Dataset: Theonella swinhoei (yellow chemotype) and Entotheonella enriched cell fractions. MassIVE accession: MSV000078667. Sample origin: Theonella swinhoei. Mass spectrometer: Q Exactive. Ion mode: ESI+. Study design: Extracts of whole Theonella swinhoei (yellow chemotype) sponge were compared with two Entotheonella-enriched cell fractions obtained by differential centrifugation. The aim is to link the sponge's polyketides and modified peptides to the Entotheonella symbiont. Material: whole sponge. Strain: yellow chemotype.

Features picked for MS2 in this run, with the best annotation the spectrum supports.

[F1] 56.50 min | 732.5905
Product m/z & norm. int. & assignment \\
184.0733 & 100.0 & C5H15NO4P+ \\
59.0500 & 34.5 & C3H7O+ \\
86.0970 & 12.2 & C5H12N+ \\
57.0344 & 5.5 & C3H5O+ \\
117.0912 & 5.4 & C6H13O2+ \\
125.0000 & 5.1 & C2H6O4P+ \\
185.0767 & 4.7 &  \\
87.0446 & 4.3 & C4H7O2+ \\
Best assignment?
[M+H]+ of PC O-33:1, C41H82NO7P (rule-based lipid annotation).

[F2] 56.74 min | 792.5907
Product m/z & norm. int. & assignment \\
184.0734 & 100.0 & C5H15NO4P+ \\
59.0500 & 16.7 & C3H7O+ \\
86.0970 & 14.9 & C5H12N+ \\
125.0001 & 6.1 & C2H6O4P+ \\
185.0769 & 5.8 &  \\
130.1593 & 4.1 & C8H20N+ \\
What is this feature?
[M+H]+ of PC O-38:6, C46H82NO7P (rule-based lipid annotation). Only the total of carbons and double bonds is known.

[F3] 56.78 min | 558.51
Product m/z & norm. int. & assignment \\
299.2579 & 100.0 &  \\
149.0233 & 32.8 &  \\
523.4720 & 27.8 &  \\
300.2612 & 24.2 &  \\
117.0913 & 19.5 & C6H13O2+ \\
175.1329 & 13.4 &  \\
524.4766 & 12.8 &  \\
123.1170 & 7.6 & C9H15+ \\
285.2421 & 7.0 &  \\
313.2728 & 6.9 &  \\
Which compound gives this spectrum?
DG 15:0_15:0, C33H64O5, [M+NH4]+; diacylglycerol by its class-specific fragments.

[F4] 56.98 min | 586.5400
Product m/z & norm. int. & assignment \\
239.1064 & 100.0 &  \\
313.2734 & 65.8 &  \\
314.2768 & 15.7 &  \\
240.1097 & 12.9 &  \\
175.1330 & 12.0 &  \\
551.5031 & 11.4 &  \\
241.1221 & 11.3 &  \\
227.2004 & 10.2 &  \\
157.1223 & 4.7 & C9H17O2+ \\
552.5057 & 4.6 &  \\
What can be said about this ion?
Fragments are those of a diacylglycerol. Mass fits DG 16:0_16:0, C35H68O5, as [M+NH4]+.

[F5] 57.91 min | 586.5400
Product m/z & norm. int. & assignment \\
313.2735 & 100.0 &  \\
551.5038 & 73.7 &  \\
552.5065 & 32.1 &  \\
175.1329 & 23.9 &  \\
314.2767 & 21.2 &  \\
227.2005 & 19.4 &  \\
299.2579 & 12.8 &  \\
157.1225 & 11.6 & C9H17O2+ \\
123.1170 & 9.4 & C9H15+ \\
149.0234 & 8.3 &  \\
Which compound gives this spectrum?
[M+NH4]+ of DG 16:0_16:0, C35H68O5 (rule-based lipid annotation).

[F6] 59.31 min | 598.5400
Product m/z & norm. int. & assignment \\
563.5034 & 100.0 &  \\
313.2734 & 85.9 &  \\
175.1329 & 71.4 &  \\
325.2734 & 57.4 &  \\
564.5070 & 41.3 &  \\
149.0233 & 30.5 &  \\
157.1224 & 29.9 & C9H17O2+ \\
233.1746 & 29.5 &  \\
327.2891 & 29.0 &  \\
565.5155 & 23.2 &  \\
Annotation?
Lipid: DG 33:1 (C36H68O5, [M+NH4]+).

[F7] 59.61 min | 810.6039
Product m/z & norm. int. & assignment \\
184.0733 & 100.0 & C5H15NO4P+ \\
117.0913 & 70.8 & C6H13O2+ \\
115.0757 & 58.3 & C6H11O2+ \\
175.1329 & 42.6 &  \\
157.1222 & 22.0 & C9H17O2+ \\
233.1743 & 16.7 &  \\
149.0233 & 15.5 &  \\
185.0789 & 9.9 &  \\
227.2003 & 7.5 &  \\
125.0000 & 7.4 & C2H6O4P+ \\
Which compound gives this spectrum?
[M+H]+ of PC 38:4, C46H84NO8P (rule-based lipid annotation).

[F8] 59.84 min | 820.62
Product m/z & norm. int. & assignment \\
184.0733 & 100.0 & C5H15NO4P+ \\
299.0613 & 12.1 &  \\
285.0084 & 11.6 &  \\
301.0591 & 11.3 &  \\
287.0067 & 10.5 &  \\
300.0620 & 9.6 &  \\
413.2657 & 8.8 &  \\
286.0091 & 7.6 &  \\
239.0947 & 7.4 &  \\
357.0672 & 6.9 &  \\
Which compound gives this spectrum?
Level 3: PC O-40:6 | C48H86NO7P | [M+H]+.

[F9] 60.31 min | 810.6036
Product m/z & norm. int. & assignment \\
117.0913 & 100.0 & C6H13O2+ \\
115.0757 & 73.8 & C6H11O2+ \\
175.1329 & 60.8 &  \\
184.0733 & 53.7 & C5H15NO4P+ \\
157.1223 & 28.2 & C9H17O2+ \\
233.1745 & 23.7 &  \\
149.0234 & 16.7 &  \\
185.0802 & 8.9 &  \\
133.0861 & 8.4 &  \\
113.0601 & 7.9 & C6H9O2+ \\
What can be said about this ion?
[M+H]+ of PC 38:4, C46H84NO8P (rule-based lipid annotation).

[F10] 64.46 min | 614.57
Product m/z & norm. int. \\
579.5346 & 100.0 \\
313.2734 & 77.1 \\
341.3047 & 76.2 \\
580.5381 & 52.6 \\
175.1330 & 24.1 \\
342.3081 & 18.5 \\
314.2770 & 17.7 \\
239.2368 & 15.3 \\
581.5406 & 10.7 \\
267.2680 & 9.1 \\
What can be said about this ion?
Head-group and chain ions give diacylglycerol: DG 16:0_18:0, C37H72O5, [M+NH4]+. The spectrum gives chain length, not branching or attachment site.
